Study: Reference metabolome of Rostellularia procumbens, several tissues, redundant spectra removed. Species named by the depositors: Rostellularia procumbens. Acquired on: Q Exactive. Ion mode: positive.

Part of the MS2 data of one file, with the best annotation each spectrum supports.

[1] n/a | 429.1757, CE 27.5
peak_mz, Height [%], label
181.122, 100, C11H17O2+
163.112, 67, C11H15O+
93.070, 63, C7H9+
121.101, 61, C9H13+
121.065, 47, C8H9O+
107.086, 39, C8H11+
145.101, 36, C11H13+
135.117, 24, C10H15+
85.029, 21, C4H5O2+
91.055, 21, C7H7+
79.055, 17, C6H7+
105.070, 17, C8H9+
127.039, 17, C6H7O3+
69.034, 15, C4H5O+
81.071, 15, C6H9+
105.019, 10, C3H5O4+
81.034, 9, C5H5O+
55.055, 9, C4H7+
95.050, 9, C6H7O+
87.008, 9, C3H3O3+
97.029, 8, C5H5O2+
297.075, 7, C17H13O5+
Annotation: Likely formula C20H28O10 ([M+H]+, ion C20H29O10+).

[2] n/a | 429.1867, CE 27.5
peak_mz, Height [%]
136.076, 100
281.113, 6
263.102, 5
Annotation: Unknown.

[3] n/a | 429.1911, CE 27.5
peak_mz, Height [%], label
135.044, 100, C8H7O2+
181.086, 53, C10H13O3+
369.170, 37, C22H25O5+
166.063, 16, C9H10O3+•
354.146, 14, C21H22O5+•
207.102, 11, C12H15O3+
187.075, 9, C12H11O2+
195.102, 9, C11H15O3+
151.075, 8, C9H11O2+
201.091, 7, C13H13O2+
163.075, 6, C10H11O2+
133.065, 6, C9H9O+
148.052, 6, 
338.151, 6, 
161.060, 6, C10H9O2+
233.117, 6, C14H17O3+
173.060, 5, C11H9O2+
180.078, 4, 
79.055, 4, C6H7+
176.083, 4, 
186.067, 4, 
177.091, 4, 
Annotation: The ion is C24H29O7+.

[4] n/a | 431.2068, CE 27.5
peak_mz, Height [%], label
151.075, 100, C9H11O2+
167.070, 52, C9H11O3+
177.091, 34, C11H13O2+
163.075, 26, C10H11O2+
339.159, 19, C21H23O4+
165.091, 18, C10H13O2+
107.049, 12, C7H7O+
131.049, 12, C9H7O+
371.185, 11, C22H27O5+
201.091, 11, C13H13O2+
189.091, 10, C12H13O2+
137.060, 8, C8H9O2+
103.055, 8, C8H7+
203.107, 6, C13H15O2+
146.073, 6, 
307.132, 5, 
136.052, 5, 
150.068, 5, 
91.055, 5, C7H7+
217.122, 4, C14H17O2+
79.055, 4, C6H7+
121.065, 4, C8H9O+
Annotation: Likely formula C24H30O7 ([M+H]+, ion C24H31O7+).

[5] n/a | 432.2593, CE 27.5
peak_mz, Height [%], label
81.071, 100, C6H9+
189.164, 86, C14H21+
235.169, 63, C15H23O2+
161.133, 55, C12H17+
95.086, 55, C7H11+
119.086, 46, C9H11+
123.117, 38, C9H15+
105.070, 36, C8H9+
107.086, 33, C8H11+
133.101, 28, C10H13+
93.070, 22, C7H9+
109.101, 20, C8H13+
135.117, 20, C10H15+
217.159, 19, C15H21O+
67.055, 15, C5H7+
147.117, 14, C11H15+
121.101, 14, C9H13+
79.055, 12, C6H7+
85.029, 12, C4H5O2+
91.055, 10, C7H7+
55.055, 8, C4H7+
69.071, 6, C5H9+
Annotation: Likely formula C21H34O8 ([M+NH4]+, ion C21H38NO8+). Likely class: Prenol lipids.

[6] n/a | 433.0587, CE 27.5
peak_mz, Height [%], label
353.102, 100, C20H17O6+
433.059, 64, precursor
275.070, 48, C18H11O3+
335.091, 46, C20H15O5+
307.096, 36, C19H15O4+
309.112, 20, C19H17O4+
279.101, 16, C18H15O3+
352.094, 11, C20H16O6+•
263.070, 10, C17H11O3+
293.080, 10, 
264.078, 10, 
248.083, 9, 
292.073, 9, 
277.085, 8, C18H13O3+
235.075, 8, C16H11O2+
247.075, 8, C17H11O2+
276.077, 7, 
265.086, 6, C17H13O3+
354.105, 6, 
251.107, 6, C17H15O2+
219.080, 5, C16H11O+
303.065, 5, C19H11O4+
Annotation: Best ion formula, uncertain: C20H17O9S+.

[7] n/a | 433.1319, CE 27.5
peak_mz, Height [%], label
433.132, 100, precursor
389.142, 44, C15H26NaO10+
347.131, 13, C13H24NaO9+
185.078, 4, C7H14NaO4+
213.074, 3, C8H14NaO5+
329.121, 3, C13H22NaO8+
86.097, 2, 
187.108, 2, 
390.145, 2, 
85.029, 2, 
Annotation: Likely formula C16H26O12 ([M+Na]+, ion C16H26NaO12+).

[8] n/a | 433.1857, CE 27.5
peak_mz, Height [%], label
135.044, 100, C8H7O2+
167.070, 43, C9H11O3+
163.075, 20, C10H11O2+
161.060, 15, C10H9O2+
131.049, 15, C9H7O+
103.055, 10, C8H7+
323.128, 6, C20H19O4+
355.154, 6, C21H23O5+
79.055, 6, C6H7+
149.060, 6, C9H9O2+
105.070, 5, C8H9+
107.050, 5, C7H7O+
133.065, 5, C9H9O+
219.101, 4, C13H15O3+
193.086, 4, C11H13O3+
135.080, 4, 
91.055, 3, 
151.075, 3, 
123.044, 3, 
201.091, 3, 
Annotation: Likely formula C23H28O8 ([M+H]+, ion C23H29O8+). Likely class: Dibenzylbutane lignans.
Candidates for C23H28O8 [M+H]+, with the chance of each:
- COc1cc(CC(COC(C)=O)C(CO)Cc2ccc3c(c2)OCO3)cc(OC)c1O (in silico) (19%)
- COc1cc(CC(CO)C(COC(C)=O)Cc2ccc3c(c2)OCO3)cc(OC)c1O (in silico) (5%)
- something else (76%)
